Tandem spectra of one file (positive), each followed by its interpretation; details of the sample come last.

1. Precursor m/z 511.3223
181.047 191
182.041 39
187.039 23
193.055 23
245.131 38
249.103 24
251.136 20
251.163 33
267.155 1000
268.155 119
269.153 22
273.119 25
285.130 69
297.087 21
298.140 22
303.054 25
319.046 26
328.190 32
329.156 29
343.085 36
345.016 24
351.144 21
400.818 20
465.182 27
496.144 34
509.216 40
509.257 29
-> Composition C26H48NaO8+; not identified further. Estimated probability 0.98. Observed at 179 s.
Assigned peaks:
  267.155 C13H24NaO4+
  181.047 C7H10NaO4+

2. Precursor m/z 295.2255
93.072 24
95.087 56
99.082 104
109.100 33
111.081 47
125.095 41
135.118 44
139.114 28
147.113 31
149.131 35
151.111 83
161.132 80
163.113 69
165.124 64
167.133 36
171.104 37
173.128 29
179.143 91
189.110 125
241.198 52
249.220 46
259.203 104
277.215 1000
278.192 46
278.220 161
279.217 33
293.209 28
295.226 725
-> Composition C18H31O3+; not identified further. Estimated probability 1.00. Observed at 250 s.
Assigned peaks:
  295.226 C18H31O3+ (precursor)
  277.215 C18H29O2+ (loss of H2O)
  259.203 C18H27O+ (loss of 2 H2O)
  249.220 C17H29O+ (loss of CH2O2)
  241.198 C18H25+ (loss of 3 H2O)
  179.143 C12H19O+
  163.113 C11H15O+
  161.132 C12H17+
  151.111 C10H15O+
  135.118 C10H15+
  125.095 C8H13O+
  111.081 C7H11O+
  99.082 C6H11O+
  95.087 C7H11+

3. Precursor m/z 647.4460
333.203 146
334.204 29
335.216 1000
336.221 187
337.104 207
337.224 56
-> Composition C36H64NaO8+; not identified further. Estimated probability 0.98. Observed at 307 s.
Assigned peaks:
  335.216 C18H32NaO4+

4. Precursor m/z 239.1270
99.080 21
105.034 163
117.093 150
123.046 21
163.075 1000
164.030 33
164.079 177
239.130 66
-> Ion C13H19O4+, likely [M+H]+ of C13H18O4; structure open. Class: Benzene and substituted derivatives. Estimated probability 0.99. Observed at 246 s.
Ranked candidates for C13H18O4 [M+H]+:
  30% 1-(2-hydroxypropoxy)propan-2-yl benzoate, CC(O)COCC(C)OC(=O)c1ccccc1
  12% 3-(3-hydroxypropoxy)propyl benzoate, O=C(OCCCOCCCO)c1ccccc1
  6% 2-(2-hydroxypropoxy)propyl benzoate, CC(O)COC(C)COC(=O)c1ccccc1
  6% 1-(1-hydroxypropan-2-yloxy)propan-2-yl benzoate, CC(CO)OCC(C)OC(=O)c1ccccc1
  3% 2-(1-hydroxypropan-2-yloxy)propyl benzoate, CC(CO)OC(C)COC(=O)c1ccccc1
  43% not listed
Assigned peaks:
  239.130 C13H19O4+ (precursor)
  163.075 C10H11O2+ (loss of C3H8O2)
  117.093 C6H13O2+
  105.034 C7H5O+

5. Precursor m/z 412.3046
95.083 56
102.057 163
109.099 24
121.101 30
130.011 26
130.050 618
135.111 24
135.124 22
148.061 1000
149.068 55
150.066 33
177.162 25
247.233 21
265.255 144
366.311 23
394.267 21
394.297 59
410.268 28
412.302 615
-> Composition C23H42NO5+; not identified further. Estimated probability 1.00. Observed at 336 s.
Assigned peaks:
  412.302 C23H42NO5+ (precursor)
  394.297 C23H40NO4+ (loss of H2O)
  265.255 C18H33O+
  148.061 C5H10NO4+
  130.050 C5H8NO3+
  102.057 C4H8NO2+

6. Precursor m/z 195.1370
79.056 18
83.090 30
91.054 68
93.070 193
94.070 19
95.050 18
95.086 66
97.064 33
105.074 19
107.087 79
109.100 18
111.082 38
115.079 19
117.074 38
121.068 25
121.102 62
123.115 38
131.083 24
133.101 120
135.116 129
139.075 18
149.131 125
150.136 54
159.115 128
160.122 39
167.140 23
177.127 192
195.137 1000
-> Composition C12H19O2+; not identified further. Estimated probability 1.00. Observed at 250 s.
Assigned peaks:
  195.137 C12H19O2+ (precursor)
  177.127 C12H17O+ (loss of H2O)
  159.115 C12H15+ (loss of 2 H2O)
  149.131 C11H17+ (loss of CH2O2)
  139.075 C8H11O2+ (loss of C4H8)
  135.116 C10H15+ (loss of C2H4O2)
  133.101 C10H13+ (loss of C2H6O2)
  121.102 C9H13+ (loss of C3H6O2)
  111.082 C7H11O+ (loss of C5H8O)
  109.100 C8H13+ (loss of C4H6O2)
  107.087 C8H11+ (loss of C4H8O2)
  97.064 C6H9O+ (loss of C6H10O)
  95.086 C7H11+
  95.050 C6H7O+
  93.070 C7H9+
  91.054 C7H7+

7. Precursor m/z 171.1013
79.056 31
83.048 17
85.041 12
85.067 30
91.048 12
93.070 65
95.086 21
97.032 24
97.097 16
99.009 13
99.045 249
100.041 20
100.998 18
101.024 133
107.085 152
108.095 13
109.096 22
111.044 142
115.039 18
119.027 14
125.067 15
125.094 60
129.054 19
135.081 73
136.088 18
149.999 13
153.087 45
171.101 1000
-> Composition C9H15O3+; not identified further. Estimated probability 1.00. Observed at 243 s.
Assigned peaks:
  171.101 C9H15O3+ (precursor)
  135.081 C9H11O+ (loss of 2 H2O)
  129.054 C6H9O3+ (loss of C3H6)
  115.039 C5H7O3+ (loss of C4H8)
  111.044 C6H7O2+ (loss of C3H8O)
  107.085 C8H11+ (loss of CH2O2 + H2O)
  101.024 C4H5O3+ (loss of C5H10)
  99.045 C5H7O2+ (loss of C4H8O)
  99.009 C4H3O3+ (loss of C5H12)
  95.086 C7H11+ (loss of C2H4O3)
  93.070 C7H9+ (loss of C2H6O3)
  83.048 C5H7O+ (loss of C4H8O2)

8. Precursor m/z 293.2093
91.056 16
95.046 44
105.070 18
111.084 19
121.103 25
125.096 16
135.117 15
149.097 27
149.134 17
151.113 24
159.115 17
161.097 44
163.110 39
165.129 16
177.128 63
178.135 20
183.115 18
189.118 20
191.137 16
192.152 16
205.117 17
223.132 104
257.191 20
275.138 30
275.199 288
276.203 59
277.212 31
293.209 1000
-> Composition C18H29O3+; not identified further. Estimated probability 0.97. Observed at 290 s.
Assigned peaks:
  293.209 C18H29O3+ (precursor)
  275.199 C18H27O2+ (loss of H2O)
  257.191 C18H25O+ (loss of 2 H2O)
  223.132 C13H19O3+ (loss of C5H10)
  177.128 C12H17O+
  165.129 C11H17O+
  161.097 C11H13O+
  159.115 C12H15+
  151.113 C10H15O+
  149.134 C11H17+
  149.097 C10H13O+
  135.117 C10H15+
  125.096 C8H13O+
  105.070 C8H9+
  91.056 C7H7+

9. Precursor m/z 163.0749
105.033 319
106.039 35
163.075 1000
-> Composition C10H11O2+; not identified further. Possibly formed in the source. Estimated probability 1.00. Observed at 358 s.
Assigned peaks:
  163.075 C10H11O2+ (precursor)
  105.033 C7H5O+ (loss of C3H6O)

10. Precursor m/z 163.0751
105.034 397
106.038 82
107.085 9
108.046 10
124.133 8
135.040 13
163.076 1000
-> Composition C10H11O2+; not identified further. Possibly formed in the source. Estimated probability 1.00. Observed at 247 s.
Assigned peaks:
  163.076 C10H11O2+ (precursor)
  105.034 C7H5O+ (loss of C3H6O)

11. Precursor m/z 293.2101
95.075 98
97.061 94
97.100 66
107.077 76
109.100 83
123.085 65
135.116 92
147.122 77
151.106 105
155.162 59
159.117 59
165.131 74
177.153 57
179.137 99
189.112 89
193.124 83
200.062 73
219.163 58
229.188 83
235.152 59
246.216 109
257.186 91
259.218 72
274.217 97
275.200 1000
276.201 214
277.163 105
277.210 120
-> Composition C18H29O3+; not identified further. Estimated probability 0.91. Observed at 237 s.
Assigned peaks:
  275.200 C18H27O2+ (loss of H2O)
  193.124 C12H17O2+
  159.117 C12H15+
  135.116 C10H15+
  109.100 C8H13+
  97.100 C7H13+

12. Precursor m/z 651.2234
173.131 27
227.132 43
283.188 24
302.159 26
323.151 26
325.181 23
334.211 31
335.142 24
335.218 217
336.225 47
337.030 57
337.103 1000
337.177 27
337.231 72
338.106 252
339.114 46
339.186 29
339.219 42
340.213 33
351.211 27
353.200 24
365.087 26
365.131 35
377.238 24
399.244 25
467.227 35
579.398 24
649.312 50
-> Composition C36H36NaO10+; not identified further. Estimated probability 0.98. Observed at 299 s.

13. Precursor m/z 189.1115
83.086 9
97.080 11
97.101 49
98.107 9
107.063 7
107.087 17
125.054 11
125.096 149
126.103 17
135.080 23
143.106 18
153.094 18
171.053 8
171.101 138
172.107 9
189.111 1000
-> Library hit: Azelaic acid; C9H16O4; [M+H]+; O=C(O)CCCCCCCC(=O)O. In shorthand, FA 9:1;O2. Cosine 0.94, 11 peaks. Observed at 186 s.
Assigned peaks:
  189.111 C9H17O4+ (precursor)
  171.101 C9H15O3+ (loss of H2O)
  143.106 C8H15O2+ (loss of CH2O2)
  135.080 C9H11O+ (loss of 3 H2O)
  125.096 C8H13O+ (loss of CH2O2 + H2O)
  107.087 C8H11+ (loss of CH6O4)
  97.101 C7H13+ (loss of C2H4O4)
  83.086 C6H11+

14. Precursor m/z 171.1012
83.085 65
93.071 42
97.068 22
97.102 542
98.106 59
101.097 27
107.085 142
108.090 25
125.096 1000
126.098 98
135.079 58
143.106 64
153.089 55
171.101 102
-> Composition C9H15O3+; not identified further. Estimated probability 0.98. Observed at 186 s.
Assigned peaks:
  171.101 C9H15O3+ (precursor)
  143.106 C8H15O2+ (loss of CO)
  135.079 C9H11O+ (loss of 2 H2O)
  125.096 C8H13O+ (loss of CH2O2)
  107.085 C8H11+ (loss of CH2O2 + H2O)
  97.102 C7H13+ (loss of C2H2O3)
  93.071 C7H9+ (loss of C2H6O3)
  83.085 C6H11+ (loss of C3H4O3)

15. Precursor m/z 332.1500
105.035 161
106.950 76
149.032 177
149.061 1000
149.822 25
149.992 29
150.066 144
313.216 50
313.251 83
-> [M+NH4]+ of C18H18O5: Diethylene glycol dibenzoate, O=C(OCCOCCOC(=O)c1ccccc1)c1ccccc1. Estimated probability 0.95. Observed at 52 s.
Ranked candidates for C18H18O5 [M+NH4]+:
  95% Diethylene glycol dibenzoate, O=C(OCCOCCOC(=O)c1ccccc1)c1ccccc1
  5% not listed
Assigned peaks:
  149.061 C9H9O2+ (piece *CCOC(=O)c1ccccc1)
  105.035 C7H5O+ benzoyl

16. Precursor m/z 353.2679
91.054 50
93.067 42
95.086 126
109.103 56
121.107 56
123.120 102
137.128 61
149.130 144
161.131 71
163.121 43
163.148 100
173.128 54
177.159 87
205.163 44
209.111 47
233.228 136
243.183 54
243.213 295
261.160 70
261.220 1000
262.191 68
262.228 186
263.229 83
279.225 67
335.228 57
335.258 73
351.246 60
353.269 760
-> Ion C21H37O4+, likely [M+H]+ of C21H36O4; structure open. Class: Fatty Acyls. Estimated probability 0.89. Observed at 331 s.
Assigned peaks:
  353.269 C21H37O4+ (precursor)
  335.258 C21H35O3+ (loss of H2O)
  261.220 C18H29O+ (loss of C3H8O3)
  243.213 C18H27+
  233.228 C17H29+
  163.148 C12H19+
  109.103 C8H13+
  95.086 C7H11+
  91.054 C7H7+

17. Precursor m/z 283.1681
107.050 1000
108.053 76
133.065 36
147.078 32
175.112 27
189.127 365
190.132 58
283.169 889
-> Composition C19H23O2+; not identified further. Estimated probability 1.00. Observed at 261 s.
Ranked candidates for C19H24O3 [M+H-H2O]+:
  10% Centrolobol, Oc1ccc(CCCCC(O)CCc2ccc(O)cc2)cc1
  90% not listed
Assigned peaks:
  283.169 C19H23O2+ (precursor)
  189.127 C13H17O+ (loss of C6H6O)
  107.050 C7H7O+

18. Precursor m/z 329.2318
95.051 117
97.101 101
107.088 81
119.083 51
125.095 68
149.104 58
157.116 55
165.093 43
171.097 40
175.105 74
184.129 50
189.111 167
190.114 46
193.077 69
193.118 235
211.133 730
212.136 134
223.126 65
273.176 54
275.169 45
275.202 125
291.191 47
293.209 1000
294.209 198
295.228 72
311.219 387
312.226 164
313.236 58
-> Ion C18H33O5+, likely [M+H]+ of C18H32O5; structure open. Estimated probability 0.76. Observed at 263 s.
Assigned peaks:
  311.219 C18H31O4+ (loss of H2O)
  293.209 C18H29O3+ (loss of 2 H2O)
  275.202 C18H27O2+ (loss of 3 H2O)
  211.133 C12H19O3+
  189.111 C9H17O4+
  125.095 C8H13O+
  97.101 C7H13+
  95.051 C6H7O+

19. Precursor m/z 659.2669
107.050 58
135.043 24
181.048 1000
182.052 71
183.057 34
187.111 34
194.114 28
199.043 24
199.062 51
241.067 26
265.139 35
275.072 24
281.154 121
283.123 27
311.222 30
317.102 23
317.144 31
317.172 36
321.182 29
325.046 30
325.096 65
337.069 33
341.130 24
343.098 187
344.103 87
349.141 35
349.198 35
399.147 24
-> Composition C34H43O13+; not identified further. Estimated probability 0.91. Observed at 217 s.
Assigned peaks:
  343.098 C22H15O4+
  281.154 C19H21O2+
  199.062 C9H11O5+
  181.048 C9H9O4+
  107.050 C7H7O+

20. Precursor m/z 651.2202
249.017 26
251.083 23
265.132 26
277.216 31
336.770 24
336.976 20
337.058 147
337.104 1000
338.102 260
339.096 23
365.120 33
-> Composition C36H36NaO10+; not identified further. Estimated probability 0.97. Observed at 117 s.
Assigned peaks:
  337.058 C15H13O9+

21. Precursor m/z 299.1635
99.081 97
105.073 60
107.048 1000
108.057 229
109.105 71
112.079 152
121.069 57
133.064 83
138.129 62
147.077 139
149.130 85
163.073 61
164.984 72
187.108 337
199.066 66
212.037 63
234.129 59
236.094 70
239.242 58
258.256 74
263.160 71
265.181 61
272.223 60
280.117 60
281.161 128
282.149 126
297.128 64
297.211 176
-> Composition C19H23O3+; not identified further. Estimated probability 0.92. Observed at 189 s.
Assigned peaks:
  133.064 C9H9O+
  107.048 C7H7O+
  99.081 C6H11O+

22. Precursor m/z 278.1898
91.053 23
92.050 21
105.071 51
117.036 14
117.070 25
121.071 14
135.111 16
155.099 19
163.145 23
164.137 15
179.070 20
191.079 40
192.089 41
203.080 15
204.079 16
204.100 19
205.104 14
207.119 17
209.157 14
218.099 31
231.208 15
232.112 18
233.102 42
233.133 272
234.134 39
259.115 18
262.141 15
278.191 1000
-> Composition C20H24N+; not identified further. Estimated probability 0.97. Observed at 247 s.
Assigned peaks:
  278.191 C20H24N+ (precursor)
  233.133 C18H17+ (loss of C2H7N)
  207.119 C16H15+ (loss of C4H9N)
  117.070 C9H9+
  105.071 C8H9+
  92.050 C6H6N+
  91.053 C7H7+

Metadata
Organism or sample type: Homo sapiens
Acquired on: maXis
Preparation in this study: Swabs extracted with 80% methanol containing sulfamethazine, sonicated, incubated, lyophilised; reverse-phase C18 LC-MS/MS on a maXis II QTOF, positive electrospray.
Sample: clinical group: deceased; method: reverse phase C18, positive ESI, maXis II; extract: 80% methanol; treatment: decomposition of donor body outdoors; material: skin swab
Study: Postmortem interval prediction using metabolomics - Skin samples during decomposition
